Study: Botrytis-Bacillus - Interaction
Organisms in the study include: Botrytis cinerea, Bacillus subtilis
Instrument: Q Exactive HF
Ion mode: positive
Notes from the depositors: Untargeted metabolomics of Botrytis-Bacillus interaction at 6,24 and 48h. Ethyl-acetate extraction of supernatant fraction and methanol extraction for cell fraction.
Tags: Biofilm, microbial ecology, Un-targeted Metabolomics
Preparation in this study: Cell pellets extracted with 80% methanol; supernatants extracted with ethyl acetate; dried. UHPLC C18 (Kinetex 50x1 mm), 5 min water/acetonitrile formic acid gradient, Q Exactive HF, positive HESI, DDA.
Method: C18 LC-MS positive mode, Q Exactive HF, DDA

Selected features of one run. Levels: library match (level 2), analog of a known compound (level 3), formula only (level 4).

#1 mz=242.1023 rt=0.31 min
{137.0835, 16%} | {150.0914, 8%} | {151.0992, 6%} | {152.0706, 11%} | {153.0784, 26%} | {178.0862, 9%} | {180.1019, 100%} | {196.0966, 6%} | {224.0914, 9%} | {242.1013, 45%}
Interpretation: Likely formula C11H15NO5 ([M+H]+, ion C11H16NO5+).
Chance of each structure for C11H15NO5 [M+H]+: Cc1ncc(COC(=O)C(C)O)c(CO)c1O (0.10) | COc1ncc(C(O)C(O)CC(=O)O)cc1C (0.04) | Cc1ncc(CC(C)(O)C(=O)O)c(CO)c1O (in silico) (0.04) | something else (0.82)
Assigned peaks: 137.0835 C8H11NO+• | 150.0914 C9H12NO+ (C2H4O4 lost) | 152.0706 C8H10NO2+ (C3H6O3 lost) | 153.0784 C8H11NO2+• | 178.0862 C10H12NO2+ (CH2O2 + H2O lost) | 180.1019 C10H14NO2+ (CH2O3 lost) | 196.0966 C10H14NO3+ (CH2O2 lost) | 224.0914 C11H14NO4+ (H2O lost) | 242.1013 C11H16NO5+ precursor

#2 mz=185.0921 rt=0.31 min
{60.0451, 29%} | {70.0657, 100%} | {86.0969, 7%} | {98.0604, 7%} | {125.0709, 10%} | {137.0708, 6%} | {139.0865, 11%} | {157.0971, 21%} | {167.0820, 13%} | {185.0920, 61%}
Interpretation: The ion is C8H13N2O3+. Likely class: Carboxylic acids and derivatives.
Chance of each structure for C8H12N2O3 [M+H]+: O=C1NC(CO)C(=O)N2CCCC12 (0.47) | something else (0.53)
Assigned peaks: 60.0451 C2H6NO+ | 70.0657 C4H8N+ | 86.0969 C5H12N+ (C3HNO3 lost) | 98.0604 C5H8NO+ (C3H5NO2 lost) | 125.0709 C6H9N2O+ (C2H4O2 lost) | 137.0708 C7H9N2O+ (CH4O2 lost) | 139.0865 C7H11N2O+ (CH2O2 lost) | 157.0971 C7H13N2O2+ (CO lost) | 167.0820 C8H11N2O2+ (H2O lost) | 185.0920 C8H13N2O3+ precursor

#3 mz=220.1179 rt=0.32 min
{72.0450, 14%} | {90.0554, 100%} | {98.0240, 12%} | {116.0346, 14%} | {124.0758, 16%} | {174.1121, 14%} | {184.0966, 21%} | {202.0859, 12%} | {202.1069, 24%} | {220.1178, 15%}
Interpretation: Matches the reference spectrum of pantothenic acid. Formula C9H17NO5, ion [M+H]+, structure CC(C)(CO)C(O)C(=O)NCCC(=O)O. Class: Organic oxygen compounds / Organooxygen compounds.
Assigned peaks: 72.0450 C3H6NO+ | 90.0554 C3H8NO2+ | 98.0240 C4H4NO2+ | 116.0346 C4H6NO3+ (piece *C(=O)NCCC(=O)O) | 124.0758 C7H10NO+ (C2H8O4 lost) | 174.1121 C8H16NO3+ (CH2O2 lost) | 184.0966 C9H14NO3+ (2 H2O lost) | 202.1069 C9H16NO4+ (H2O lost) | 220.1178 C9H18NO5+ precursor

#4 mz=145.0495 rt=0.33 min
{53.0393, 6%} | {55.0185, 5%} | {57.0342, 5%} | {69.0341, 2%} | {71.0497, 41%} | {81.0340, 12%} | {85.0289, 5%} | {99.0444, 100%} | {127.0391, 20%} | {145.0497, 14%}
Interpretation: The ion is C6H9O4+. May be an in-source fragment.
Assigned peaks: 53.0393 C4H5+ (C2H4O4 lost) | 55.0185 C3H3O+ (C3H6O3 lost) | 57.0342 C3H5O+ (C3H4O3 lost) | 71.0497 C4H7O+ (C2H2O3 lost) | 81.0340 C5H5O+ (CH2O2 + H2O lost) | 85.0289 C4H5O2+ (C2H4O2 lost) | 99.0444 C5H7O2+ (CH2O2 lost) | 127.0391 C6H7O3+ (H2O lost) | 145.0497 C6H9O4+ precursor

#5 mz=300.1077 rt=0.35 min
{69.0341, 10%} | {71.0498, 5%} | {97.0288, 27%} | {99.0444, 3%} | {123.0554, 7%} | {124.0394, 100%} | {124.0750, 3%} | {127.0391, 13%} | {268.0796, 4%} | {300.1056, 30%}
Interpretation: The ion is C13H18NO7+.
Chance of each structure for C13H17NO7 [M+H]+: COC1OC(COC(=O)c2ccccn2)C(O)C(O)C1O (0.07) | COC1OC(COC(=O)c2cccnc2)C(O)C(O)C1O (in silico) (0.04) | something else (0.89)
Assigned peaks: 69.0341 C4H5O+ | 71.0498 C4H7O+ | 97.0288 C5H5O2+ | 124.0394 C6H6NO2+ | 127.0391 C6H7O3+ | 300.1056 C13H18NO7+ precursor

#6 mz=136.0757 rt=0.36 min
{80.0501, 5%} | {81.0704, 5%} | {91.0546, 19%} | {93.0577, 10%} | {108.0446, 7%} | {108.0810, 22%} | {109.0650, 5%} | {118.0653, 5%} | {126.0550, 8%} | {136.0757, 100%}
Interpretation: The ion is C8H10NO+.
Assigned peaks: 80.0501 C5H6N+ (C3H4O lost) | 81.0704 C6H9+ (C2HNO lost) | 91.0546 C7H7+ (CH3NO lost) | 93.0577 C6H7N+• | 108.0446 C6H6NO+ (C2H4 lost) | 108.0810 C7H10N+ (CO lost) | 109.0650 C7H9O+ (HCN lost) | 118.0653 C8H8N+ (H2O lost) | 136.0757 C8H10NO+ precursor

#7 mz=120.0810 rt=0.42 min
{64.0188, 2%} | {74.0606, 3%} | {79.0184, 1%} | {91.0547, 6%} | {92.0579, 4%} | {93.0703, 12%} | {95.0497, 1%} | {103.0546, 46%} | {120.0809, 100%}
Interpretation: The ion is C8H10N+.
Assigned peaks: 91.0547 C7H7+ (CH3N lost) | 93.0703 C7H9+ (HCN lost) | 103.0546 C8H7+ (NH3 lost) | 120.0809 C8H10N+ precursor

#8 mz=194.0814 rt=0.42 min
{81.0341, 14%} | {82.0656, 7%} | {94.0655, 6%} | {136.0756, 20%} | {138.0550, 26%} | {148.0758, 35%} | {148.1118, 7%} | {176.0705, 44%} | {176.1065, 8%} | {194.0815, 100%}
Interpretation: The ion is C10H12NO3+.
Assigned peaks: 81.0341 C5H5O+ | 82.0656 C5H8N+ | 94.0655 C6H8N+ | 136.0756 C8H10NO+ (C2H2O2 lost) | 138.0550 C7H8NO2+ (C3H4O lost) | 148.0758 C9H10NO+ (CH2O2 lost) | 176.0705 C10H10NO2+ (H2O lost) | 194.0815 C10H12NO3+ precursor

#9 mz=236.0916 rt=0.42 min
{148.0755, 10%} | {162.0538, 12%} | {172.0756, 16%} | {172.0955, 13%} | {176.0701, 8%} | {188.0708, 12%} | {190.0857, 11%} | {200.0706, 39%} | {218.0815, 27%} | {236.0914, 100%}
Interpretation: The ion is C12H14NO4+.
Assigned peaks: 148.0755 C9H10NO+ (C3H4O3 lost) | 172.0756 C11H10NO+ (CH2O2 + H2O lost) | 176.0701 C10H10NO2+ (C2H4O2 lost) | 188.0708 C11H10NO2+ (CH4O2 lost) | 190.0857 C11H12NO2+ (CH2O2 lost) | 200.0706 C12H10NO2+ (2 H2O lost) | 218.0815 C12H12NO3+ (H2O lost) | 236.0914 C12H14NO4+ precursor

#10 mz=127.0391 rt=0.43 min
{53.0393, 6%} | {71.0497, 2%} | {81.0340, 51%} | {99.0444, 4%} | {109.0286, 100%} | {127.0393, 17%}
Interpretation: The ion is C6H7O3+.
Assigned peaks: 53.0393 C4H5+ (C2H2O3 lost) | 81.0340 C5H5O+ (CH2O2 lost) | 99.0444 C5H7O2+ (CO lost) | 109.0286 C6H5O2+ (H2O lost) | 127.0393 C6H7O3+ precursor

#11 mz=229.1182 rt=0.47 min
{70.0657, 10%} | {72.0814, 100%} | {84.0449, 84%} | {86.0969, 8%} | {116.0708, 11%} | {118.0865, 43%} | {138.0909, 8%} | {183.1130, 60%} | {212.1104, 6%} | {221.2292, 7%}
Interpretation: The ion is C10H17N2O4+. Likely class: Carboxylic acids and derivatives.
Chance of each structure for C10H16N2O4 [M+H]+: Pyroglutamylvaline, CC(C)C(NC(=O)C1CCC(=O)N1)C(=O)O (0.29) | 3-(3,6-dioxo-5-propan-2-ylpiperazin-2-yl)propanoic acid, CC(C)C1NC(=O)C(CCC(=O)O)NC1=O (0.07) | something else (0.64)
Assigned peaks: 70.0657 C4H8N+ | 72.0814 C4H10N+ | 84.0449 C4H6NO+ | 86.0969 C5H12N+ | 116.0708 C5H10NO2+ | 118.0865 C5H12NO2+ | 138.0909 C8H12NO+ (C2H5NO3 lost) | 183.1130 C9H15N2O2+ (CH2O2 lost)

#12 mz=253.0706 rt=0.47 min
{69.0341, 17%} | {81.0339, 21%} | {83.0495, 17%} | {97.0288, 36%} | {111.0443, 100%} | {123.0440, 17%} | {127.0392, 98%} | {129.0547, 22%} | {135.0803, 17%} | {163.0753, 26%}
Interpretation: Tentative composition C12H13O6+.
Assigned peaks: 69.0341 C4H5O+ | 81.0339 C5H5O+ | 83.0495 C5H7O+ | 97.0288 C5H5O2+ | 111.0443 C6H7O2+ | 123.0440 C7H7O2+ | 127.0392 C6H7O3+ | 129.0547 C6H9O3+ | 135.0803 C9H11O+ | 163.0753 C10H11O2+ (C2H2O4 lost)

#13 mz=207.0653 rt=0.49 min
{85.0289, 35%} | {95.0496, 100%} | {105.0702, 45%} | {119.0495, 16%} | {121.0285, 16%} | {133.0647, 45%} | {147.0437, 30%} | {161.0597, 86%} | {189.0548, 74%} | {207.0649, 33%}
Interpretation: The ion is C11H11O4+.
Assigned peaks: 85.0289 C4H5O2+ | 95.0496 C6H7O+ | 105.0702 C8H9+ | 119.0495 C8H7O+ (C3H4O3 lost) | 121.0285 C7H5O2+ (C4H6O2 lost) | 133.0647 C9H9O+ (C2H2O3 lost) | 147.0437 C9H7O2+ (C2H4O2 lost) | 161.0597 C10H9O2+ (CH2O2 lost) | 189.0548 C11H9O3+ (H2O lost) | 207.0649 C11H11O4+ precursor

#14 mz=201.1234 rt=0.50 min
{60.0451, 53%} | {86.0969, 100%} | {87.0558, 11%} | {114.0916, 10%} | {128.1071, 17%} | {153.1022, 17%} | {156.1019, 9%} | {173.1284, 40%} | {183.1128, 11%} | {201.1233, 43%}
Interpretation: Likely formula C9H16N2O3 ([M+H]+, ion C9H17N2O3+). Likely class: Carboxylic acids and derivatives.
Chance of each structure: CC(C)CC1N=C(O)C(CO)N=C1O as [M+H]+ (0.30) | Cyclo-(Ile-Ser), CCC(C)C1NC(=O)C(CO)NC1=O as [M+H]+ (0.14) | Serylleucine, CC(C)CC(NC(=O)C(N)CO)C(=O)O as [M+H-H2O]+ (0.05) | something else (0.51)
Assigned peaks: 60.0451 C2H6NO+ | 86.0969 C5H12N+ | 87.0558 C3H7N2O+ | 114.0916 C6H12NO+ (C3H5NO2 lost) | 128.1071 C7H14NO+ (C2H3NO2 lost) | 153.1022 C8H13N2O+ (CH4O2 lost) | 156.1019 C8H14NO2+ (CH3NO lost) | 173.1284 C8H17N2O2+ (CO lost) | 183.1128 C9H15N2O2+ (H2O lost) | 201.1233 C9H17N2O3+ precursor

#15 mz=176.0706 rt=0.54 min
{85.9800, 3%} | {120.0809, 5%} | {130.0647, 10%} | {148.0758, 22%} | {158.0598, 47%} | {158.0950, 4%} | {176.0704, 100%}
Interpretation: Likely formula C10H9NO2 ([M+H]+, ion C10H10NO2+).
Assigned peaks: 120.0809 C8H10N+ (C2O2 lost) | 130.0647 C9H8N+ (CH2O2 lost) | 148.0758 C9H10NO+ (CO lost) | 158.0598 C10H8NO+ (H2O lost) | 176.0704 C10H10NO2+ precursor

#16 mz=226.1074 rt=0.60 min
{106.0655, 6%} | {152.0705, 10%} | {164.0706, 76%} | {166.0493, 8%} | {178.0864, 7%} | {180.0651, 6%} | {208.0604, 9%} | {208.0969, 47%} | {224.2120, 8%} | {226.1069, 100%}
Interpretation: Likely formula C11H15NO4 ([M+H]+, ion C11H16NO4+).
Assigned peaks: 106.0655 C7H8N+ | 152.0705 C8H10NO2+ (C3H6O2 lost) | 164.0706 C9H10NO2+ (C2H6O2 lost) | 166.0493 C8H8NO3+ (C3H8O lost) | 178.0864 C10H12NO2+ (CH4O2 lost) | 180.0651 C9H10NO3+ (C2H6O lost) | 208.0969 C11H14NO3+ (H2O lost) | 226.1069 C11H16NO4+ precursor

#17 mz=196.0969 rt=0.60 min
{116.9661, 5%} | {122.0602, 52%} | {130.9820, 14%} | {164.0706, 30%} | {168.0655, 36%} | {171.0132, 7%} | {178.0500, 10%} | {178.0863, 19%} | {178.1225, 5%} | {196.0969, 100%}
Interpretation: The ion is C10H14NO3+.
Assigned peaks: 122.0602 C7H8NO+ (C3H6O2 lost) | 164.0706 C9H10NO2+ (CH4O lost) | 168.0655 C8H10NO3+ (C2H4 lost) | 178.0863 C10H12NO2+ (H2O lost) | 196.0969 C10H14NO3+ precursor

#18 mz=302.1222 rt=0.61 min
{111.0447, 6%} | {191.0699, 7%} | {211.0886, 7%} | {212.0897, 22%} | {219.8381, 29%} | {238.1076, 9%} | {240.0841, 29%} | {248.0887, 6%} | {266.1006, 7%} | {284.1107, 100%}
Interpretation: Unknown.

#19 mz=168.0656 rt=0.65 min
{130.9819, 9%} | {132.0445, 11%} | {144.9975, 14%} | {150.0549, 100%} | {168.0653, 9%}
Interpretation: The ion is C8H10NO3+.
Assigned peaks: 132.0445 C8H6NO+ (2 H2O lost) | 150.0549 C8H8NO2+ (H2O lost) | 168.0653 C8H10NO3+ precursor

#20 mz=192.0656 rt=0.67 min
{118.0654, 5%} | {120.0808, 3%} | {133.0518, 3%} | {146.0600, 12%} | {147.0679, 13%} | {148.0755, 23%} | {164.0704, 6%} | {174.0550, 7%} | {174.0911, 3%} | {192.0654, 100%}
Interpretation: The ion is C10H10NO3+.
Assigned peaks: 118.0654 C8H8N+ (C2H2O3 lost) | 120.0808 C8H10N+ (C2O3 lost) | 133.0518 C8H7NO+• | 146.0600 C9H8NO+ (CH2O2 lost) | 147.0679 C9H9NO+• | 148.0755 C9H10NO+ (CO2 lost) | 164.0704 C9H10NO2+ (CO lost) | 174.0550 C10H8NO2+ (H2O lost) | 192.0654 C10H10NO3+ precursor

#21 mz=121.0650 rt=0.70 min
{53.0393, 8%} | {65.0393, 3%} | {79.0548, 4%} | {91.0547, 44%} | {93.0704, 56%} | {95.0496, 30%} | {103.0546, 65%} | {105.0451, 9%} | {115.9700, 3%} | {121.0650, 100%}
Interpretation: The ion is C8H9O+.
Assigned peaks: 53.0393 C4H5+ (C4H4O lost) | 65.0393 C5H5+ (C3H4O lost) | 79.0548 C6H7+ (C2H2O lost) | 91.0547 C7H7+ (CH2O lost) | 93.0704 C7H9+ (CO lost) | 95.0496 C6H7O+ (C2H2 lost) | 103.0546 C8H7+ (H2O lost) | 121.0650 C8H9O+ precursor

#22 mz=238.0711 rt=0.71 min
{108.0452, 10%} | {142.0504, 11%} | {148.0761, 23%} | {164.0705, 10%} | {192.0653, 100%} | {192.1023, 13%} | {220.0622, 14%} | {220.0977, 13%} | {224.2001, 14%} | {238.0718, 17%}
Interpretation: The ion is C11H12NO5+.
Assigned peaks: 108.0452 C6H6NO+ | 142.0504 C6H8NO3+ (C5H4O2 lost) | 148.0761 C9H10NO+ (C2H2O4 lost) | 164.0705 C9H10NO2+ (C2H2O3 lost) | 192.0653 C10H10NO3+ (CH2O2 lost) | 238.0718 C11H12NO5+ precursor

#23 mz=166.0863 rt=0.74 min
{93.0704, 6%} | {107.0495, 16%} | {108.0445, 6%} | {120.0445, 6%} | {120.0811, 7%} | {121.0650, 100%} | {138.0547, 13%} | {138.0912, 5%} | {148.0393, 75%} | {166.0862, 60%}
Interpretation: The ion is C9H12NO2+.
Chance of each structure for C9H11NO2 [M+H]+: N-Formyltyramine, O=CNCCc1ccc(O)cc1 (0.06) | Phenylalanine, NC(Cc1ccccc1)C(=O)O (0.04) | something else (0.90)
Assigned peaks: 93.0704 C7H9+ (C2H3NO2 lost) | 107.0495 C7H7O+ (C2H5NO lost) | 108.0445 C6H6NO+ (C3H6O lost) | 120.0445 C7H6NO+ (C2H6O lost) | 120.0811 C8H10N+ (CH2O2 lost) | 121.0650 C8H9O+ (CH3NO lost) | 138.0547 C7H8NO2+ (C2H4 lost) | 138.0912 C8H12NO+ (CO lost) | 166.0862 C9H12NO2+ precursor

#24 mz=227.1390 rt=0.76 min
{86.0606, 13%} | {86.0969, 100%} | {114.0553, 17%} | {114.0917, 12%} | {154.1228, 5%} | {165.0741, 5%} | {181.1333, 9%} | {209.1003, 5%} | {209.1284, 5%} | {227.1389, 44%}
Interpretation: Likely formula C11H18N2O3 ([M+H]+, ion C11H19N2O3+). Likely class: Carboxylic acids and derivatives.
Chance of each structure for C11H18N2O3 [M+H]+: CC(C)CC1NC(=O)C2C(O)CCN2C1=O (0.07) | cyclo(L-Leu-L-4-Hyp), CC(C)CC1NC(=O)C2CC(O)CN2C1=O (0.06) | CC(C)CC1N=C(O)C2CCC(O)N2C1=O (0.04) | something else (0.83)
Assigned peaks: 86.0606 C4H8NO+ | 86.0969 C5H12N+ | 114.0553 C5H8NO2+ | 114.0917 C6H12NO+ | 154.1228 C9H16NO+ (C2H3NO2 lost) | 181.1333 C10H17N2O+ (CH2O2 lost) | 209.1284 C11H17N2O2+ (H2O lost) | 227.1389 C11H19N2O3+ precursor

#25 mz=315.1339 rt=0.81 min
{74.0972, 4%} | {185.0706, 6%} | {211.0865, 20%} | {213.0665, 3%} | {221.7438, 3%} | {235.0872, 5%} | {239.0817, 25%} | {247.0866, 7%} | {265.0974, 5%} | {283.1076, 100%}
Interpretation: Likely formula C17H18N2O4 ([M+H]+, ion C17H19N2O4+). Likely class: Harmala alkaloids.
Chance of each structure for C17H18N2O4 [M+H]+: COC(CC(=O)c1nccc2c1[nH]c1ccccc12)C(O)CO (in silico) (0.18) | something else (0.82)
Assigned peaks: 185.0706 C11H9N2O+ | 211.0865 C13H11N2O+ | 235.0872 C15H11N2O+ (C2H8O3 lost) | 239.0817 C14H11N2O2+ (C3H8O2 lost) | 247.0866 C16H11N2O+ (CH8O3 lost) | 265.0974 C16H13N2O2+ (CH6O2 lost) | 283.1076 C16H15N2O3+ (CH4O lost)

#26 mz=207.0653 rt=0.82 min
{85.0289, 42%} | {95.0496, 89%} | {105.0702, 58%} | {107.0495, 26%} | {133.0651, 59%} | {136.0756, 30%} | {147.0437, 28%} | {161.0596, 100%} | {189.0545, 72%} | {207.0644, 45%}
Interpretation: The ion is C11H11O4+.
Assigned peaks: 85.0289 C4H5O2+ | 95.0496 C6H7O+ | 105.0702 C8H9+ | 107.0495 C7H7O+ | 133.0651 C9H9O+ (C2H2O3 lost) | 147.0437 C9H7O2+ (C2H4O2 lost) | 161.0596 C10H9O2+ (CH2O2 lost) | 189.0545 C11H9O3+ (H2O lost) | 207.0644 C11H11O4+ precursor

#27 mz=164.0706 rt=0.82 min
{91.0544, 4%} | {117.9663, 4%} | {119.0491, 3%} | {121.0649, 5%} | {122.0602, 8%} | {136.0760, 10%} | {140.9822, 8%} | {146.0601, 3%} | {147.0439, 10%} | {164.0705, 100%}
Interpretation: The ion is C9H10NO2+.
Assigned peaks: 91.0544 C7H7+ (C2H3NO2 lost) | 119.0491 C8H7O+ (CH3NO lost) | 121.0649 C8H9O+ (HNCO lost) | 122.0602 C7H8NO+ (C2H2O lost) | 136.0760 C8H10NO+ (CO lost) | 146.0601 C9H8NO+ (H2O lost) | 147.0439 C9H7O2+ (NH3 lost) | 164.0705 C9H10NO2+ precursor

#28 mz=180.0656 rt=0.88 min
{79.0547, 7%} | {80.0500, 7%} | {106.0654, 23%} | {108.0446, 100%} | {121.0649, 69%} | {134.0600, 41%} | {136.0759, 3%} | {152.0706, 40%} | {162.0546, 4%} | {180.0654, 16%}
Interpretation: The ion is C9H10NO3+.
Chance of each structure: alapyridaine, CC(C(=O)[O-])[n+]1cc(O)ccc1CO as [M+H-H2O]+ (0.04) | 2-[2-formyl-5-(hydroxymethyl)pyrrol-1-yl]propanoic acid, CC(C(=O)O)n1c(C=O)ccc1CO as [M+H-H2O]+ (in silico) (0.04) | CC1C(=O)OCc2ccc(C=O)n21 as [M+H]+ (0.03) | something else (0.89)
Assigned peaks: 79.0547 C6H7+ | 80.0500 C5H6N+ | 106.0654 C7H8N+ (C2H2O3 lost) | 108.0446 C6H6NO+ (C3H4O2 lost) | 121.0649 C8H9O+ (CHNO2 lost) | 134.0600 C8H8NO+ (CH2O2 lost) | 152.0706 C8H10NO2+ (CO lost) | 180.0654 C9H10NO3+ precursor

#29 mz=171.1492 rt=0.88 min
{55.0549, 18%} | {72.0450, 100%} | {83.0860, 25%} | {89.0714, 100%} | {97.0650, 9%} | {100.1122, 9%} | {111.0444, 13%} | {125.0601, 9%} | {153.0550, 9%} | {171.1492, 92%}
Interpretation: Likely formula C9H18N2O ([M+H]+, ion C9H19N2O+).
Chance of each structure for C9H18N2O [M+H]+: 3-Cyclohexyl-1,1-dimethylurea, CN(C)C(=O)NC1CCCCC1 (0.37) | something else (0.63)
Assigned peaks: 55.0549 C4H7+ | 72.0450 C3H6NO+ (C6H13N lost) | 83.0860 C6H11+ (C3H8N2O lost) | 89.0714 C3H9N2O+ (C6H10 lost) | 97.0650 C6H9O+ (C3H10N2 lost) | 100.1122 C6H14N+ (C3H5NO lost) | 171.1492 C9H19N2O+ precursor

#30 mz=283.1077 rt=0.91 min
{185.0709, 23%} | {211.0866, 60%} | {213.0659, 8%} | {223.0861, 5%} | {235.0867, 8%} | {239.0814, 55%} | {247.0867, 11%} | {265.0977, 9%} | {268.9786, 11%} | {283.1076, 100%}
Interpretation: The ion is C16H15N2O3+.
Assigned peaks: 185.0709 C11H9N2O+ (C5H6O2 lost) | 211.0866 C13H11N2O+ (C3H4O2 lost) | 213.0659 C12H9N2O2+ (C4H6O lost) | 235.0867 C15H11N2O+ (CH4O2 lost) | 239.0814 C14H11N2O2+ (C2H4O lost) | 247.0867 C16H11N2O+ (2 H2O lost) | 265.0977 C16H13N2O2+ (H2O lost) | 283.1076 C16H15N2O3+ precursor
